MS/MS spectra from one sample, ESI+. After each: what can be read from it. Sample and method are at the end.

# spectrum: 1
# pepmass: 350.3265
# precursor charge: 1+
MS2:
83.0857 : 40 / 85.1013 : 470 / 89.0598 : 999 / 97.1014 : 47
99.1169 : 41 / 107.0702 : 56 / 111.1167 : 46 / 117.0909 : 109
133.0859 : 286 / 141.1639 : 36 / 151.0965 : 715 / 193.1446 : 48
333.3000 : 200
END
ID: Peaks explained: 333.3000 C19H41O4+, 151.0965 C6H15O4+, 117.0909 C6H13O2+, 85.1013 C6H13+. Ion C19H44NO4+, likely [M+NH4]+ of C19H40O4; structure open. Likely class: Organooxygen compounds. (p = 0.93). It comes off at 668 s.
Possible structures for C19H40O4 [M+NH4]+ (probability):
- 0.46 2-[2-(2-tridecoxyethoxy)ethoxy]ethanol, CCCCCCCCCCCCCOCCOCCOCCO
- 0.05 2-[2-[2-(11-methyldodecoxy)ethoxy]ethoxy]ethanol, CC(C)CCCCCCCCCCOCCOCCOCCO
- 0.03 CCCCCCCCCCCCOCCCOCCOCCO (in silico)
- 0.46 something else

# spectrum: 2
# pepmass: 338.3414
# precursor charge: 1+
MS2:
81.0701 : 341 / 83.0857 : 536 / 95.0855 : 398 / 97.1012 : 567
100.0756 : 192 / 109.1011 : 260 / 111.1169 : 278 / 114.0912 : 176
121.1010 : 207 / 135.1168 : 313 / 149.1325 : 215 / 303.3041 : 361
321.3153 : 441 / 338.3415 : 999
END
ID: Peaks explained: 321.3153 C22H41O+, 303.3041 C22H39+, 97.1012 C7H13+, 95.0855 C7H11+, 83.0857 C6H11+, 81.0701 C6H9+. Composition C22H44NO+; not identified further. Likely class: Fatty Acyls. (p = 1.00). It comes off at 668 s.

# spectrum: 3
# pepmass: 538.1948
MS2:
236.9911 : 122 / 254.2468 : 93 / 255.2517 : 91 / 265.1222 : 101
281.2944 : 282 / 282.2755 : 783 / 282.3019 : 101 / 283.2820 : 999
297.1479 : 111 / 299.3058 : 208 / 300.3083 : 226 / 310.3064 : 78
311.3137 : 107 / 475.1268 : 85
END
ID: No annotation. It comes off at 668 s.

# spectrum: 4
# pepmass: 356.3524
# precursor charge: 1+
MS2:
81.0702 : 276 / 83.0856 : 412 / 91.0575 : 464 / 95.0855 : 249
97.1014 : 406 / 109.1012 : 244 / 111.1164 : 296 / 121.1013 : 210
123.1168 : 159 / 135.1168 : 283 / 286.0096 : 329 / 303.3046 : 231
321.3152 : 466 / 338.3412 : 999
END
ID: Composition C22H46NO2+; not identified further. (p = 0.98). It comes off at 670 s.

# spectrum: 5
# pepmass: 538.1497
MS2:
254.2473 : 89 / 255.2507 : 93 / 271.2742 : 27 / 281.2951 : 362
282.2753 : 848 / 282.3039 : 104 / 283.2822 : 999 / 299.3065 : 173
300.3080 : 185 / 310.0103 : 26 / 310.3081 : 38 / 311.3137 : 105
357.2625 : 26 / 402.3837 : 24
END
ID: No annotation. It comes off at 672 s.

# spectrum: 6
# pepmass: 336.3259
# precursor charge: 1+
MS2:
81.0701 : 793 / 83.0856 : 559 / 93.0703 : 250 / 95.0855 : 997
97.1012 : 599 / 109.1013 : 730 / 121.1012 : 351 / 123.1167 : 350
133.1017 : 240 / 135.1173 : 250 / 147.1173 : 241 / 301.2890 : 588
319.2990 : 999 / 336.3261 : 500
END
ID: Assigned ions: 319.2990 C22H39O+, 109.1013 C8H13+, 95.0855 C7H11+, 81.0701 C6H9+. Composition C22H42NO+; not identified further. (p = 0.99). It comes off at 678 s.

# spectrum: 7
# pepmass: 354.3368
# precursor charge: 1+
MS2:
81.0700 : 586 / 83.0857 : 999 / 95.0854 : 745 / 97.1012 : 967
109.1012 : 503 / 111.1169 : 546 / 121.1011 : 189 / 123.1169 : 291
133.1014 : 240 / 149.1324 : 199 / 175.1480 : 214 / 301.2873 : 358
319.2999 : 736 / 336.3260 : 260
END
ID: Fragment formulas: 319.2999 C22H39O+, 111.1169 C8H15+, 97.1012 C7H13+, 95.0854 C7H11+, 83.0857 C6H11+, 81.0700 C6H9+. Composition C22H44NO2+; not identified further. (p = 0.96). It comes off at 678 s.

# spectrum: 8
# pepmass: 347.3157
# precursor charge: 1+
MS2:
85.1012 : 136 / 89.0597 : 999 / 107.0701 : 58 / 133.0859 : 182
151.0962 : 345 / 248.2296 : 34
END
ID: Main product ions: 151.0962 C6H15O4+, 107.0701 C4H11O3+, 85.1012 C6H13+. Composition C20H43O4+; not identified further. Likely class: Organooxygen compounds. (p = 1.00). It comes off at 682 s.

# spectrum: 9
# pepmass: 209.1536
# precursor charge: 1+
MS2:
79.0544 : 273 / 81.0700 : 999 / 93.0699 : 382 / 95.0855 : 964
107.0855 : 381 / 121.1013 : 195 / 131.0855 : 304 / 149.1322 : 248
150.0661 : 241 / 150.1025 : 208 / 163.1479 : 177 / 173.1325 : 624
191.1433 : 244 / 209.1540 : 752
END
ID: Fragments: 95.0855 C7H11+, 81.0700 C6H9+. Composition C13H21O2+; not identified further. (p = 1.00). It comes off at 683 s.

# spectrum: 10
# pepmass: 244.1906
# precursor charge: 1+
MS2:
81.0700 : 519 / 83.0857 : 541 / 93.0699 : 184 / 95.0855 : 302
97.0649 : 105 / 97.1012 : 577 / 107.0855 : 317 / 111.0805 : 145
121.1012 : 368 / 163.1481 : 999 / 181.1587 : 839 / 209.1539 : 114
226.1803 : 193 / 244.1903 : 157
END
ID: Peaks explained: 181.1587 C12H21O+, 163.1481 C12H19+. Composition C13H26NO3+; not identified further. (p = 1.00). It comes off at 683 s.

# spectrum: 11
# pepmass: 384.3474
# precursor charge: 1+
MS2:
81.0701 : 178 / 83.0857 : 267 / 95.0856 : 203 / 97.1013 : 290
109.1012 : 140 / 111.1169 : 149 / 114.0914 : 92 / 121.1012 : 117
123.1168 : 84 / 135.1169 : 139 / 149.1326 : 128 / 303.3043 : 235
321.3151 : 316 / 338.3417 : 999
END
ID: Peaks explained: 338.3417 C22H44NO+, 321.3151 C22H41O+, 97.1013 C7H13+. Ion C23H46NO3+, likely [M+H]+ of C23H45NO3; structure open. (p = 0.98). It comes off at 688 s.
Possible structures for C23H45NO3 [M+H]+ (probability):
- 0.14 23-amino-23-oxotricosanoic acid, NC(=O)CCCCCCCCCCCCCCCCCCCCCC(=O)O
- 0.86 something else

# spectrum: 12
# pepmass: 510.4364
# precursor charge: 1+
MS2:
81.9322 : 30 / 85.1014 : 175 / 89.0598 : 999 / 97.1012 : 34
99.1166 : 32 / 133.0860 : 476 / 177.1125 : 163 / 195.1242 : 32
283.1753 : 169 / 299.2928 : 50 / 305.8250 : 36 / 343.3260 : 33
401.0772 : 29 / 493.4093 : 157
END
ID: Main product ions: 283.1753 C12H27O7+, 85.1014 C6H13+. Ion C27H60NO7+, likely [M+NH4]+ of C27H56O7; structure open. Likely class: Organooxygen compounds. (p = 0.98). It comes off at 695 s.
Possible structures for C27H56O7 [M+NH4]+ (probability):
- 0.50 CCCCCCCCCCCCCCCOCCOCCOCCOCCOCCOCCO
- 0.50 something else

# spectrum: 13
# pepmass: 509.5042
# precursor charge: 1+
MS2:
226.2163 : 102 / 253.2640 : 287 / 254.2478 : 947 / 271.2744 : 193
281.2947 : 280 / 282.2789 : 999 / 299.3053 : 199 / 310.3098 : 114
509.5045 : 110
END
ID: Fragment formulas: 282.2789 C18H36NO+, 254.2478 C16H32NO+. Ion C32H65N2O2+, likely [M+H]+ of C32H64N2O2; structure open. Likely class: Fatty Acyls. (p = 0.94). It comes off at 716 s.
Possible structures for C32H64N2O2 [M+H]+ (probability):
- 0.50 N-[2-(tetradecanoylamino)ethyl]hexadecanamide, CCCCCCCCCCCCCCCC(=O)NCCNC(=O)CCCCCCCCCCCCC
- 0.50 something else

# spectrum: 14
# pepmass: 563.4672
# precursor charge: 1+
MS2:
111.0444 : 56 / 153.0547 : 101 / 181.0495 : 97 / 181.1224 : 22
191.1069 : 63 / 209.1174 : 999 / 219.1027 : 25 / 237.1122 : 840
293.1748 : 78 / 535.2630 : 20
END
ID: Assigned ions: 293.1748 C17H25O4+, 237.1122 C13H17O4+, 209.1174 C12H17O3+, 191.1069 C12H15O2+, 181.0495 C9H9O4+, 153.0547 C8H9O3+. Composition C35H63O5+; not identified further. (p = 0.98). It comes off at 724 s.

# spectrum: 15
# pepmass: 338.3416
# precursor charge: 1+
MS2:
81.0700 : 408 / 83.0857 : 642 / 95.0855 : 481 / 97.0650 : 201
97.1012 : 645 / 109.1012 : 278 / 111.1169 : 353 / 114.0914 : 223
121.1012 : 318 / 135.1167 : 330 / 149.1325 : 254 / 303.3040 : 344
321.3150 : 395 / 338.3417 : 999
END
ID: Assigned ions: 97.1012 C7H13+, 95.0855 C7H11+, 83.0857 C6H11+. Composition C22H44NO+; not identified further. Likely class: Fatty Acyls. May be an in-source fragment. (p = 1.00). It comes off at 744 s.

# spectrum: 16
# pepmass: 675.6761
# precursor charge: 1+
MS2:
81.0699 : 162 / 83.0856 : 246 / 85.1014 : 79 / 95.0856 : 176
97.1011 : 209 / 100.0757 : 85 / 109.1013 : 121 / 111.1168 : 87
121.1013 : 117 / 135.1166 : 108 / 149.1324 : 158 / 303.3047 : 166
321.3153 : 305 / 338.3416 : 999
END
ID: Fragment formulas: 338.3416 C22H44NO+, 321.3153 C22H41O+, 303.3047 C22H39+, 97.1011 C7H13+, 95.0856 C7H11+, 83.0856 C6H11+. Composition C44H87N2O2+; not identified further. Likely class: Fatty Acyls. (p = 0.99). It comes off at 746 s.

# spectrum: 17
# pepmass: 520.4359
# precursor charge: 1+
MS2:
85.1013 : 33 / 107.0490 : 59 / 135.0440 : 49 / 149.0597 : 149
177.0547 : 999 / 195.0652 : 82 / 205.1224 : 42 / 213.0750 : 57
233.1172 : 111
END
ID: Peaks explained: 233.1172 C14H17O3+, 195.0652 C10H11O4+, 177.0547 C10H9O3+, 149.0597 C9H9O2+, 135.0440 C8H7O2+, 107.0490 C7H7O+. Ion C32H58NO4+, likely [M+NH4]+ of C32H54O4; structure open. (p = 0.94). It comes off at 762 s.

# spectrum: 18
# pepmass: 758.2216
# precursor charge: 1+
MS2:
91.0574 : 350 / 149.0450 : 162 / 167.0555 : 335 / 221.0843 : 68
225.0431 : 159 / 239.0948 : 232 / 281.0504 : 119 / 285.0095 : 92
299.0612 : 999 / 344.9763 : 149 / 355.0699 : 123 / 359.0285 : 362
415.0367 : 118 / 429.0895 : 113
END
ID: Not annotated. It comes off at 765 s.

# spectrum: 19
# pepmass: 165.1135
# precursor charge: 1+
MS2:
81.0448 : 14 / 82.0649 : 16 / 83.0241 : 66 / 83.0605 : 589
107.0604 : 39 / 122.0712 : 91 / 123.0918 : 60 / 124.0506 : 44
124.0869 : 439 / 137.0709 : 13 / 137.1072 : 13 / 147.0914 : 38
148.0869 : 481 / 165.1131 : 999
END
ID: Fragment formulas: 148.0869 C8H10N3+, 83.0605 C4H7N2+. Composition C8H13N4+; not identified further. (p = 1.00). It comes off at 773 s.

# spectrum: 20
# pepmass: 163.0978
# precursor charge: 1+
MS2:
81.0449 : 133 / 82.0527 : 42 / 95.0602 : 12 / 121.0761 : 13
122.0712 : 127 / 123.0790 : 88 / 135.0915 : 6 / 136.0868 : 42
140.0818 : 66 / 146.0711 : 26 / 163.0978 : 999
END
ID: Fragment formulas: 136.0868 C7H10N3+, 122.0712 C6H8N3+, 81.0449 C4H5N2+. Composition C8H11N4+; not identified further. (p = 1.00). It comes off at 780 s.

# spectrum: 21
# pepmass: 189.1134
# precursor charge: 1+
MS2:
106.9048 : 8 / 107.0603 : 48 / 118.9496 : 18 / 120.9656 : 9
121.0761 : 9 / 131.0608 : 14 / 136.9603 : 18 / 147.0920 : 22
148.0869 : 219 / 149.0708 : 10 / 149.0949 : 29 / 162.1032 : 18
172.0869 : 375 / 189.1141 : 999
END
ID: Assigned ions: 172.0869 C10H10N3+, 148.0869 C8H10N3+. Composition C10H13N4+; not identified further. (p = 1.00). It comes off at 780 s.

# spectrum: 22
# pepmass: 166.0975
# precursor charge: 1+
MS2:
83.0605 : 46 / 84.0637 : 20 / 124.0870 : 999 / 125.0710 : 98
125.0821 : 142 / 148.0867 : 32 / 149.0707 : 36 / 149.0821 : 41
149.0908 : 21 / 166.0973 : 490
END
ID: Assigned ions: 125.0710 C6H9N2O+, 124.0870 C6H10N3+, 83.0605 C4H7N2+. Composition C8H12N3O+; not identified further. (p = 0.99). It comes off at 782 s.

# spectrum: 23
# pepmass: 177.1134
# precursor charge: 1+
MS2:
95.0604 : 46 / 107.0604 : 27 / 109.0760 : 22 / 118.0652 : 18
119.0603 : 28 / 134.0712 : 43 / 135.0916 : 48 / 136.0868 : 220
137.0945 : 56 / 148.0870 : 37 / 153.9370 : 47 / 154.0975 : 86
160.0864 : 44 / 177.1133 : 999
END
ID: Assigned ions: 136.0868 C7H10N3+, 135.0916 C8H11N2+. Composition C9H13N4+; not identified further. (p = 1.00). It comes off at 784 s.

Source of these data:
Source given for the study: environmental samples
Instrument: Q Exactive
Extract: solid phase extraction (PPL), methanol
Material: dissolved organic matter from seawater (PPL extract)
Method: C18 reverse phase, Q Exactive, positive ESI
Title: Lab ETNP 2017 and 2018
